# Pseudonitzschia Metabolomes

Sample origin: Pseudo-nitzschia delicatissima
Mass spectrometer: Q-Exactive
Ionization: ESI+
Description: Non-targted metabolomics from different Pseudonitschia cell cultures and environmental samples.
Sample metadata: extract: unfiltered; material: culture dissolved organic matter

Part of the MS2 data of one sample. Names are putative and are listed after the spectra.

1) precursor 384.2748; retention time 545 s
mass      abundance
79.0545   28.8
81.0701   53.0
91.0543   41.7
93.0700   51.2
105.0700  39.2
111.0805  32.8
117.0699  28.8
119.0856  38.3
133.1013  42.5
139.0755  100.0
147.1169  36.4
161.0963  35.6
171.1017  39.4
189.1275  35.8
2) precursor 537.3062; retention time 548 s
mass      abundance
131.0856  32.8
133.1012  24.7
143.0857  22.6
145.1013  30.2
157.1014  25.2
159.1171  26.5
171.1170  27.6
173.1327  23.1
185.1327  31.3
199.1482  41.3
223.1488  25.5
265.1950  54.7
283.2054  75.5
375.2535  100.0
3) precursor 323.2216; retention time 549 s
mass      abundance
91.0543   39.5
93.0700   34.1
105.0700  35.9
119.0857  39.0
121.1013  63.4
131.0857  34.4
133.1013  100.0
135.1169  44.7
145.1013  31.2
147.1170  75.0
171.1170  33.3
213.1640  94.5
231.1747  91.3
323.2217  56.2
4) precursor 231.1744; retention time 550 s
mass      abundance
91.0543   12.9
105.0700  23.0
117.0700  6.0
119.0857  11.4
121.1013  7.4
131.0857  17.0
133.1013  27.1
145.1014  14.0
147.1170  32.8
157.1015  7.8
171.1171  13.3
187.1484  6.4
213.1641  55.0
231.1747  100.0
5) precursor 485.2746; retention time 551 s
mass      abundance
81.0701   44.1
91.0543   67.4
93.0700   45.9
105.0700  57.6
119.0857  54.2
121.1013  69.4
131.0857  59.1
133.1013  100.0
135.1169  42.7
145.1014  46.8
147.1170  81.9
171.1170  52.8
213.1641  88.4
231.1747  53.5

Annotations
1 (384.2748): Composition C21H38NO5+; not identified further. Confidence 1.00.
Peak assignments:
79.0545 C6H7+
81.0701 C6H9+
91.0543 C7H7+
93.0700 C7H9+
105.0700 C8H9+
111.0805 C7H11O+
117.0699 C9H9+
119.0856 C9H11+
133.1013 C10H13+
139.0755 C8H11O2+
147.1169 C11H15+
161.0963 C11H13O+
171.1017 C9H15O3+
189.1275 C13H17O+ (C8H21NO4 lost)
2 (537.3062): Composition C29H45O9+; not identified further.
Peak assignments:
131.0856 C10H11+
133.1012 C10H13+
143.0857 C11H11+
145.1013 C11H13+
157.1014 C12H13+
159.1171 C12H15+
171.1170 C13H15+
173.1327 C13H17+
185.1327 C14H17+
199.1482 C15H19+
223.1488 C17H19+
265.1950 C20H25+
283.2054 C20H27O+
375.2535 C23H35O4+ (C6H10O5 lost)
3 (323.2216): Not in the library, but it fragments like Dihydrotestosterone (CC12CCC3C(CCC4CC(=O)CCC43C)C1CCC2O) offset by +31.9898 = +O2. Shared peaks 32, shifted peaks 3. That gives C19H30O4 ([M+H]+). Treat the relationship as a lead only.
Peak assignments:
91.0543 C7H7+
93.0700 C7H9+
105.0700 C8H9+
119.0857 C9H11+
121.1013 C9H13+
131.0857 C10H11+ (C9H20O4 lost)
133.1013 C10H13+ (C9H18O4 lost)
135.1169 C10H15+ (C9H16O4 lost)
145.1013 C11H13+ (C8H18O4 lost)
147.1170 C11H15+ (C8H16O4 lost)
171.1170 C13H15+ (C6H16O4 lost)
213.1640 C16H21+ (C3H10O4 lost)
323.2217 precursor
4 (231.1744): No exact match. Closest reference: 5-hydroxyculmorin, CC1(C)C(O)CCC2(C)C3C(O)CC2(C)C(O)C31 ([M+H-2H2O]+ 219.1743), shifted by +12.0000 (+C). 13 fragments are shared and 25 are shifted. That gives C16H23O+. The scaffold is a hypothesis. May be an in-source fragment of 3.
Peak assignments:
91.0543 C7H7+ (C9H16O lost)
105.0700 C8H9+ (C8H14O lost)
117.0700 C9H9+ (C7H14O lost)
119.0857 C9H11+ (C7H12O lost)
121.1013 C9H13+ (C7H10O lost)
131.0857 C10H11+ (C6H12O lost)
133.1013 C10H13+ (C6H10O lost)
145.1014 C11H13+ (C5H10O lost)
147.1170 C11H15+ (C5H8O lost)
157.1015 C12H13+ (C4H10O lost)
171.1171 C13H15+ (C3H8O lost)
187.1484 C14H19+ (C2H4O lost)
213.1641 C16H21+ (H2O lost)
231.1747 precursor
5 (485.2746): Composition C25H41O9+; not identified further. Confidence 0.97.
Peak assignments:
81.0701 C6H9+
91.0543 C7H7+
93.0700 C7H9+
105.0700 C8H9+
119.0857 C9H11+
121.1013 C9H13+
131.0857 C10H11+
133.1013 C10H13+
135.1169 C10H15+
145.1014 C11H13+
147.1170 C11H15+
171.1170 C13H15+
213.1641 C16H21+
231.1747 C16H23O+
